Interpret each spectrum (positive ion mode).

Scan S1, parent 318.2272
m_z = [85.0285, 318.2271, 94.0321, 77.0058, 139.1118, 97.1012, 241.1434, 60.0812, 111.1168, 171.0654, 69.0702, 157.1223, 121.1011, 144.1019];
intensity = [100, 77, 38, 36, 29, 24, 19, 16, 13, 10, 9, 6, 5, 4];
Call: Lipid: CAR 9:0;O (C16H31NO5, [M+H]+). Only the carbons, unsaturation and extra oxygens of the chain are known. It comes off at 2.5 min.
Annotated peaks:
318.2271 = C16H32NO5+ (precursor)
241.1434 = C13H21O4+ (loss of C3H11NO)
171.0654 = C8H11O4+ (loss of C8H21NO)
157.1223 = C9H17O2+ (loss of C7H15NO3)
139.1118 = C9H15O+ (loss of C7H17NO4)
121.1011 = C9H13+ (loss of C7H19NO5)
111.1168 = C8H15+
97.1012 = C7H13+
85.0285 = C4H5O2+
69.0702 = C5H9+
60.0812 = C3H10N+

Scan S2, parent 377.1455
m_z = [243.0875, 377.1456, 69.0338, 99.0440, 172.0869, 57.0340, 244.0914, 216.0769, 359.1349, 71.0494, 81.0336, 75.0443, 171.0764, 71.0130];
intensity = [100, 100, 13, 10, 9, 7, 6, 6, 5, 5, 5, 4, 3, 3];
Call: Neutral formula C17H20N4O6 ([M+H]+); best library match Riboflavin, SMILES Cc1cc2nc3c(=O)[nH]c(=O)nc-3n(CC(O)C(O)C(O)CO)c2cc1C. It comes off at 2.5 min.
Annotated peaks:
377.1456 = C17H21N4O6+ (precursor)
359.1349 = C17H19N4O5+ (loss of H2O)
216.0769 = C11H10N3O2+ (loss of C6H11NO4)
172.0869 = C10H10N3+
99.0440 = C5H7O2+
81.0336 = C5H5O+
75.0443 = C3H7O2+
71.0494 = C4H7O+
71.0130 = C3H3O2+
69.0338 = C4H5O+
57.0340 = C3H5O+

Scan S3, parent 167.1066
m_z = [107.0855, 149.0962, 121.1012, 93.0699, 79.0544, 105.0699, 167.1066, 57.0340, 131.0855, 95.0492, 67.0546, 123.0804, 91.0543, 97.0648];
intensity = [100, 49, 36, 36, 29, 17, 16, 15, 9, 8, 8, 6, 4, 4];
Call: Composition C10H15O2+; not identified further. Estimated probability 1.00. It comes off at 2.5 min.
Annotated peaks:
167.1066 = C10H15O2+ (precursor)
149.0962 = C10H13O+ (loss of H2O)
131.0855 = C10H11+ (loss of 2 H2O)
123.0804 = C8H11O+ (loss of C2H4O)
121.1012 = C9H13+ (loss of CH2O2)
107.0855 = C8H11+ (loss of C2H4O2)
105.0699 = C8H9+ (loss of C2H6O2)
97.0648 = C6H9O+ (loss of C4H6O)
95.0492 = C6H7O+ (loss of C4H8O)
93.0699 = C7H9+ (loss of C3H6O2)
91.0543 = C7H7+ (loss of C3H8O2)
79.0544 = C6H7+ (loss of C4H8O2)
67.0546 = C5H7+ (loss of C5H8O2)
57.0340 = C3H5O+ (loss of C7H10O)

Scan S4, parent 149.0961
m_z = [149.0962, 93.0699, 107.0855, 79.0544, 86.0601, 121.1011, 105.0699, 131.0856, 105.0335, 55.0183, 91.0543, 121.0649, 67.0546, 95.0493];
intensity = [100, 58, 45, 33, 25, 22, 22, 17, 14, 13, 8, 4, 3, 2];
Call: Composition C10H13O+; not identified further. Estimated probability 1.00. It comes off at 2.5 min.
Annotated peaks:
149.0962 = C10H13O+ (precursor)
131.0856 = C10H11+ (loss of H2O)
121.1011 = C9H13+ (loss of CO)
121.0649 = C8H9O+ (loss of C2H4)
107.0855 = C8H11+ (loss of C2H2O)
105.0699 = C8H9+ (loss of C2H4O)
105.0335 = C7H5O+ (loss of C3H8)
95.0493 = C6H7O+ (loss of C4H6)
93.0699 = C7H9+ (loss of C3H4O)
91.0543 = C7H7+ (loss of C3H6O)
79.0544 = C6H7+ (loss of C4H6O)
67.0546 = C5H7+ (loss of C5H6O)
55.0183 = C3H3O+ (loss of C7H10)

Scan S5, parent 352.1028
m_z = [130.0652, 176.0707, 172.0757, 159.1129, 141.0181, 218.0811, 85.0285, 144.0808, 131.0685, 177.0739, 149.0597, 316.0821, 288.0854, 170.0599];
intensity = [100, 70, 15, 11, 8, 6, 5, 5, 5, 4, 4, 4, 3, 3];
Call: Likely formula C16H17NO8 ([M+H]+, ion C16H18NO8+). Estimated probability 1.00. It comes off at 2.5 min.
Chance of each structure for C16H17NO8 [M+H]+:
O=C(O)Cc1cn(C2OC(C(=O)O)C(O)C(O)C2O)c2ccccc12 (in silico) 0.19
Indolylacetylglucuronide, O=C(Cc1c[nH]c2ccccc12)OC1OC(C(=O)O)C(O)C(O)C1O 0.04
other 0.77
Annotated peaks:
218.0811 = C12H12NO3+ (loss of C4H6O5)
176.0707 = C10H10NO2+ (loss of C6H8O6)
172.0757 = C11H10NO+ (loss of C5H8O7)
144.0808 = C10H10N+
141.0181 = C6H5O4+
130.0652 = C9H8N+
85.0285 = C4H5O2+

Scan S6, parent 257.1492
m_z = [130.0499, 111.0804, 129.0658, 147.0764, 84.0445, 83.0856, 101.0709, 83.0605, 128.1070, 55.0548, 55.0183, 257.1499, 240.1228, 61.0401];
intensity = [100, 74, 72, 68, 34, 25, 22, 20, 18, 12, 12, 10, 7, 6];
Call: Likely formula C12H20N2O4 ([M+H]+, ion C12H21N2O4+). Class: Carboxylic acids and derivatives. Estimated probability 0.74. It comes off at 2.5 min.
Chance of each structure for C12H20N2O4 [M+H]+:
N(2)-[(2E)-3-methylhex-2-enoyl]-glutamine, CCCC(C)=CC(=O)NC(CCC(N)=O)C(=O)O 0.17
5-amino-2-(hept-2-enoylamino)-5-oxopentanoic acid, CCCCC=CC(=O)NC(CCC(N)=O)C(=O)O (in silico) 0.06
other 0.77
Annotated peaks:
257.1499 = C12H21N2O4+ (precursor)
240.1228 = C12H18NO4+ (loss of NH3)
147.0764 = C5H11N2O3+ (loss of C7H10O)
130.0499 = C5H8NO3+ (loss of C7H13NO)
129.0658 = C5H9N2O2+ (loss of C7H12O2)
128.1070 = C7H14NO+ (loss of C5H7NO3)
111.0804 = C7H11O+ (loss of C5H10N2O3)
101.0709 = C4H9N2O+ (loss of C8H12O3)
84.0445 = C4H6NO+ (loss of C8H15NO3)
83.0856 = C6H11+ (loss of C6H10N2O4)
83.0605 = C4H7N2+ (loss of C8H14O4)
55.0548 = C4H7+
55.0183 = C3H3O+

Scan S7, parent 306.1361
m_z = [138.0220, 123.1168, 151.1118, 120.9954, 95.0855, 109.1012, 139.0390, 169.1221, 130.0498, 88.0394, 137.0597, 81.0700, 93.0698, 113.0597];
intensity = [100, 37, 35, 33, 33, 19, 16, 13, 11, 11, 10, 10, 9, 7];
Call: Formula C13H23NO5S ([M+H]+), rings plus double bonds: 3. No structure assigned. It comes off at 2.5 min.
Annotated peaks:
169.1221 = C10H17O2+ (loss of C3H7NO3S)
151.1118 = C10H15O+ (loss of C3H9NO4S)
139.0390 = C7H7O3+ (loss of C6H17NO2S)
138.0220 = C3H8NO3S+ (loss of C10H16O2)
137.0597 = C8H9O2+ (loss of C5H15NO3S)
130.0498 = C5H8NO3+ (loss of C8H16O2S)
123.1168 = C9H15+ (loss of C4H9NO5S)
120.9954 = C3H5O3S+ (loss of C10H19NO2)
113.0597 = C6H9O2+ (loss of C7H15NO3S)
109.1012 = C8H13+ (loss of C5H11NO5S)
95.0855 = C7H11+
93.0698 = C7H9+
88.0394 = C3H6NO2+
81.0700 = C6H9+

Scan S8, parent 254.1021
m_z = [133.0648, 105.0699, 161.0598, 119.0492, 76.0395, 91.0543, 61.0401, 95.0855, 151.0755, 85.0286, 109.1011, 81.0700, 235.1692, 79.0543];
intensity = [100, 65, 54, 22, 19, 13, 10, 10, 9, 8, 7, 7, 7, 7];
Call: Likely formula C12H15NO5 ([M+H]+, ion C12H16NO5+). Class: Carboxylic acids and derivatives. Estimated probability 0.81. It comes off at 2.6 min.
Annotated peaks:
161.0598 = C10H9O2+ (loss of C2H7NO3)
151.0755 = C9H11O2+ (loss of C3H5NO3)
133.0648 = C9H9O+ (loss of C3H7NO4)
119.0492 = C8H7O+ (loss of C4H9NO4)
109.1011 = C8H13+ (loss of C4H3NO5)
105.0699 = C8H9+ (loss of C4H7NO5)
95.0855 = C7H11+ (loss of C5H5NO5)
91.0543 = C7H7+ (loss of C5H9NO5)
85.0286 = C4H5O2+ (loss of C8H11NO3)
81.0700 = C6H9+ (loss of C6H7NO5)
79.0543 = C6H7+ (loss of C6H9NO5)
76.0395 = C2H6NO2+ (loss of C10H10O3)

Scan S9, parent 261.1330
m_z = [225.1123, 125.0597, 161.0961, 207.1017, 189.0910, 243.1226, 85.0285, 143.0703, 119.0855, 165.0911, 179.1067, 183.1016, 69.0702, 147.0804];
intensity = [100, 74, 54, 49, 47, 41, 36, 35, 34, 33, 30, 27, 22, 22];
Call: Composition C12H21O6+; not identified further. Estimated probability 0.99. It comes off at 2.6 min.
Annotated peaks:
243.1226 = C12H19O5+ (loss of H2O)
225.1123 = C12H17O4+ (loss of 2 H2O)
207.1017 = C12H15O3+ (loss of 3 H2O)
189.0910 = C12H13O2+ (loss of H8O4)
183.1016 = C10H15O3+ (loss of C2H6O3)
179.1067 = C11H15O2+ (loss of CH6O4)
165.0911 = C10H13O2+ (loss of C2H8O4)
161.0961 = C11H13O+ (loss of CH8O5)
147.0804 = C10H11O+ (loss of C2H10O5)
143.0703 = C7H11O3+ (loss of C5H10O3)
125.0597 = C7H9O2+ (loss of C5H12O4)
119.0855 = C9H11+ (loss of C3H10O6)
85.0285 = C4H5O2+ (loss of C8H16O4)
69.0702 = C5H9+ (loss of C7H12O6)

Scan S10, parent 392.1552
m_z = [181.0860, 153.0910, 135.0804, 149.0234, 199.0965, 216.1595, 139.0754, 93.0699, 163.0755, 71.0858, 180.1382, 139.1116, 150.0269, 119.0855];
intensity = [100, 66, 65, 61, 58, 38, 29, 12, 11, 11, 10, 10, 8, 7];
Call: Composition C16H26NO10+; not identified further. Estimated probability 1.00. It comes off at 2.6 min.
Annotated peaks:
216.1595 = C11H22NO3+ (loss of C5H4O7)
199.0965 = C10H15O4+ (loss of C6H11NO6)
181.0860 = C10H13O3+
180.1382 = C11H18NO+
163.0755 = C10H11O2+
153.0910 = C9H13O2+
149.0234 = C8H5O3+
139.1116 = C9H15O+
139.0754 = C8H11O2+
135.0804 = C9H11O+
119.0855 = C9H11+
93.0699 = C7H9+
71.0858 = C5H11+

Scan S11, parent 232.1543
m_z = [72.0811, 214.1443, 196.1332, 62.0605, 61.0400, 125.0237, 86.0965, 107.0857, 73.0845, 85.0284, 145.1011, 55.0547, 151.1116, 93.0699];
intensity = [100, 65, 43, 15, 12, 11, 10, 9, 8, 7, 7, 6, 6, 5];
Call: Composition C11H22NO4+; not identified further. Estimated probability 0.98. It comes off at 2.6 min.
Annotated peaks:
214.1443 = C11H20NO3+ (loss of H2O)
196.1332 = C11H18NO2+ (loss of 2 H2O)
151.1116 = C10H15O+ (loss of CH7NO3)
125.0237 = C6H5O3+ (loss of C5H17NO)
107.0857 = C8H11+ (loss of C3H11NO4)
93.0699 = C7H9+ (loss of C4H13NO4)
86.0965 = C5H12N+ (loss of C6H10O4)
85.0284 = C4H5O2+ (loss of C7H17NO2)
72.0811 = C4H10N+ (loss of C7H12O4)
62.0605 = C2H8NO+ (loss of C9H14O3)
55.0547 = C4H7+ (loss of C7H15NO4)

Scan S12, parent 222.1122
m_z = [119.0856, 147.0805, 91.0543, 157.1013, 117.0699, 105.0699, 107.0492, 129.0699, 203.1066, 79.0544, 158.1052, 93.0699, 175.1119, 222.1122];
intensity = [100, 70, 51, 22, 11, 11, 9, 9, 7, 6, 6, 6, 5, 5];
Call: Composition C12H16NO3+; not identified further. Class: Carboxylic acids and derivatives. Estimated probability 1.00. It comes off at 2.6 min.
Annotated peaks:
222.1122 = C12H16NO3+ (precursor)
147.0805 = C10H11O+ (loss of C2H5NO2)
129.0699 = C10H9+ (loss of C2H7NO3)
119.0856 = C9H11+ (loss of C3H5NO3)
117.0699 = C9H9+ (loss of C3H7NO3)
107.0492 = C7H7O+ (loss of C5H9NO2)
105.0699 = C8H9+ (loss of C4H7NO3)
93.0699 = C7H9+ (loss of C5H7NO3)
91.0543 = C7H7+ (loss of C5H9NO3)
79.0544 = C6H7+ (loss of C6H9NO3)

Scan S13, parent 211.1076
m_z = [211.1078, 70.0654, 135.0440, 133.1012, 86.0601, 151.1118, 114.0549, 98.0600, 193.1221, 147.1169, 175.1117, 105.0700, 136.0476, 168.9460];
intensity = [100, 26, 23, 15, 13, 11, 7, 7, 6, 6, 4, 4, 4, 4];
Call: Likely formula C10H14N2O3 ([M+H]+, ion C10H15N2O3+). Estimated probability 0.95. It comes off at 2.6 min.
Chance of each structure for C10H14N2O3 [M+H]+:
Cyclic-Pro-hyp, O=C1C2CC(O)CN2C(=O)C2CCCN12 0.43
other 0.57
Annotated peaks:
211.1078 = C10H15N2O3+ (precursor)
135.0440 = C8H7O2+ (loss of C2H8N2O)
114.0549 = C5H8NO2+ (loss of C5H7NO)
105.0700 = C8H9+ (loss of C2H6N2O3)
98.0600 = C5H8NO+ (loss of C5H7NO2)
86.0601 = C4H8NO+ (loss of C6H7NO2)
70.0654 = C4H8N+ (loss of C6H7NO3)

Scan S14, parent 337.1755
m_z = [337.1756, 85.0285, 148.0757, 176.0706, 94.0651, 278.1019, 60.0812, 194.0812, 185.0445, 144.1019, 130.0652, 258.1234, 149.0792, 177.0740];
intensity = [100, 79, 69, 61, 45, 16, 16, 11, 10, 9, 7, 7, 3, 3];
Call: Likely formula C17H24N2O5 ([M+H]+, ion C17H25N2O5+). Estimated probability 0.90. It comes off at 2.6 min.
Chance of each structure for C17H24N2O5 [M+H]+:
C[N+](C)(C)CC(CC(=O)[O-])OC(=O)CCC(=O)Nc1ccccc1 (in silico) 0.22
other 0.78
Annotated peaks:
337.1756 = C17H25N2O5+ (precursor)
278.1019 = C14H16NO5+ (loss of C3H9N)
194.0812 = C10H12NO3+ (loss of C7H13NO2)
185.0445 = C8H9O5+ (loss of C9H16N2)
176.0706 = C10H10NO2+ (loss of C7H15NO3)
148.0757 = C9H10NO+ (loss of C8H15NO4)
144.1019 = C7H14NO2+ (loss of C10H11NO3)
130.0652 = C9H8N+
94.0651 = C6H8N+
85.0285 = C4H5O2+
60.0812 = C3H10N+

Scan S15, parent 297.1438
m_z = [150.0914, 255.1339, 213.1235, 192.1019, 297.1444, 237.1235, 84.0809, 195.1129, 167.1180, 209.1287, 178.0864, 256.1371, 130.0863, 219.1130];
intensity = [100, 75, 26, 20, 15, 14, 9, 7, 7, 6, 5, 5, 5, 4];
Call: Tentative composition C14H21N2O5+. Estimated probability 0.51. It comes off at 2.6 min.
Annotated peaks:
297.1444 = C14H21N2O5+ (precursor)
255.1339 = C12H19N2O4+ (loss of C2H2O)
237.1235 = C12H17N2O3+ (loss of C2H4O2)
219.1130 = C12H15N2O2+ (loss of C2H6O3)
213.1235 = C10H17N2O3+ (loss of C4H4O2)
209.1287 = C11H17N2O2+ (loss of C3H4O3)
195.1129 = C10H15N2O2+ (loss of C4H6O3)
192.1019 = C11H14NO2+ (loss of C3H7NO3)
178.0864 = C10H12NO2+ (loss of C4H9NO3)
167.1180 = C9H15N2O+ (loss of C5H6O4)
150.0914 = C9H12NO+ (loss of C5H9NO4)
130.0863 = C6H12NO2+ (loss of C8H9NO3)
84.0809 = C5H10N+

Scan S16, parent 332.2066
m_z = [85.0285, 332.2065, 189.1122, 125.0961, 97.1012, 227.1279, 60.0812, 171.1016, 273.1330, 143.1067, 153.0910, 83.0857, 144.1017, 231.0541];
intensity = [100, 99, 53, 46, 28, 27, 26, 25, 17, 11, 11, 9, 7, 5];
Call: Lipid: CAR 9:1;O2 (C16H29NO6, [M+H]+). It comes off at 2.6 min.
Annotated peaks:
332.2065 = C16H30NO6+ (precursor)
273.1330 = C13H21O6+ (loss of C3H9N)
227.1279 = C12H19O4+ (loss of C4H11NO2)
189.1122 = C9H17O4+ (loss of C7H13NO2)
171.1016 = C9H15O3+ (loss of C7H15NO3)
153.0910 = C9H13O2+ (loss of C7H17NO4)
144.1017 = C7H14NO2+ (loss of C9H16O4)
143.1067 = C8H15O2+ (loss of C8H15NO4)
125.0961 = C8H13O+
97.1012 = C7H13+
85.0285 = C4H5O2+
83.0857 = C6H11+
60.0812 = C3H10N+

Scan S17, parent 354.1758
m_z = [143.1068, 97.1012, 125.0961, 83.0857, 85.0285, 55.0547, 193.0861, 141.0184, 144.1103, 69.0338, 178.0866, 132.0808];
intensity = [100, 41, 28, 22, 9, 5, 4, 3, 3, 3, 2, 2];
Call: Likely formula C14H24O9 ([M+NH4]+, ion C14H28NO9+). Estimated probability 0.99. It comes off at 2.7 min.
Annotated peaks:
143.1068 = C8H15O2+
125.0961 = C8H13O+
97.1012 = C7H13+
85.0285 = C4H5O2+
83.0857 = C6H11+
55.0547 = C4H7+

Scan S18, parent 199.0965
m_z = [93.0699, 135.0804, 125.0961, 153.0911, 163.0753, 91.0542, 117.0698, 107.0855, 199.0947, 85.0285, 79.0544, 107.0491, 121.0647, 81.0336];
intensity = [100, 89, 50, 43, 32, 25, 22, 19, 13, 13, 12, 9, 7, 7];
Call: Likely formula C10H14O4 ([M+H]+, ion C10H15O4+). Estimated probability 0.84. It comes off at 2.7 min.
Annotated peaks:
199.0947 = C10H15O4+ (precursor)
163.0753 = C10H11O2+ (loss of 2 H2O)
153.0911 = C9H13O2+ (loss of CH2O2)
135.0804 = C9H11O+ (loss of CH2O2 + H2O)
125.0961 = C8H13O+ (loss of C2H2O3)
121.0647 = C8H9O+ (loss of C2H6O3)
117.0698 = C9H9+ (loss of CH6O4)
107.0855 = C8H11+ (loss of C2H4O4)
107.0491 = C7H7O+ (loss of C3H8O3)
93.0699 = C7H9+ (loss of C3H6O4)
91.0542 = C7H7+ (loss of C3H8O4)
85.0285 = C4H5O2+ (loss of C6H10O2)
81.0336 = C5H5O+ (loss of C5H10O3)
79.0544 = C6H7+ (loss of C4H8O4)

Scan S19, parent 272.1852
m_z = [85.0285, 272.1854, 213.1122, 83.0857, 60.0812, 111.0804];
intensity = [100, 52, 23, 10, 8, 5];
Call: Lipid: CAR 7:1 (C14H25NO4, [M+H]+). It comes off at 2.7 min.
Annotated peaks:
272.1854 = C14H26NO4+ (precursor)
213.1122 = C11H17O4+ (loss of C3H9N)
111.0804 = C7H11O+ (loss of C7H15NO3)
85.0285 = C4H5O2+ (loss of C10H21NO2)
83.0857 = C6H11+ (loss of C8H15NO4)
60.0812 = C3H10N+

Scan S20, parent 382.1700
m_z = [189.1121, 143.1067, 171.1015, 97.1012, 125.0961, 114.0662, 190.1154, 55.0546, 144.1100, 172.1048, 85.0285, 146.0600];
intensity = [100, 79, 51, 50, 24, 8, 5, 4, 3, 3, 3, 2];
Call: Likely formula C15H24O10 ([M+NH4]+, ion C15H28NO10+). Estimated probability 0.97. It comes off at 2.7 min.
Annotated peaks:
189.1121 = C9H17O4+ (loss of C6H11NO6)
171.1015 = C9H15O3+
143.1067 = C8H15O2+
125.0961 = C8H13O+
97.1012 = C7H13+
55.0546 = C4H7+

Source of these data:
Source: Homo sapiens
MS platform: Q Exactive
Study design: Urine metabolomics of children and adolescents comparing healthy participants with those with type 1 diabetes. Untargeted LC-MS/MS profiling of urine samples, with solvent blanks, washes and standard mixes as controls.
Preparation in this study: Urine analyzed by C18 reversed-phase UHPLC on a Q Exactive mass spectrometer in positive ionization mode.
Sample metadata: material: urine; clinical group: healthy; method: C18 RP-UHPLC positive mode, Q Exactive
Dataset: SEED Grants - - Urine
